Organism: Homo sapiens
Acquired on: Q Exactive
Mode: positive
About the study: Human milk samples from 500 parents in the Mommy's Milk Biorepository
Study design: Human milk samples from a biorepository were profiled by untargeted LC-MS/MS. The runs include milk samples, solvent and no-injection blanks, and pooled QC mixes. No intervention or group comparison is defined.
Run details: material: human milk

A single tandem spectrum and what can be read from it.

Scan(SpectrumId=1, ParentMz=136.0755, ChargeState="1+", RtSec=34, mz_array=np.array([59.050, 65.039, 67.055, 80.050, 81.053, 82.065, 83.049, 91.054, 95.049, 95.061, 96.044, 107.061, 108.045, 108.064, 109.065, 109.076, 110.060, 113.035, 119.049, 119.060, 120.045, 136.076]), intensity_array=np.array([0.21, 0.10, 0.19, 0.27, 0.06, 0.35, 0.15, 0.93, 0.17, 0.10, 0.12, 0.90, 0.06, 0.08, 0.09, 0.51, 0.38, 0.14, 0.56, 0.15, 0.09, 1.00]), label=["C3H7O+ (loss of C5H3N)", "C5H5+ (loss of C3H5NO)", "C5H7+ (loss of C3H3NO)", "C5H6N+ (loss of C3H4O)", "", "C5H8N+ (loss of C3H2O)", "C5H7O+ (loss of C3H3N)", "C7H7+ (loss of CH3NO)", "C6H7O+ (loss of C2H3N)", "", "C5H6NO+ (loss of C3H4)", "", "C6H6NO+ (loss of C2H4)", "", "C7H9O+ (loss of HCN)", "", "C6H8NO+ (loss of C2H2)", "", "C8H7O+ (loss of NH3)", "", "C7H6NO+ (loss of CH4)", "C8H10NO+ precursor"])
Annotation: The ion is C8H10NO+. Confidence 0.97.
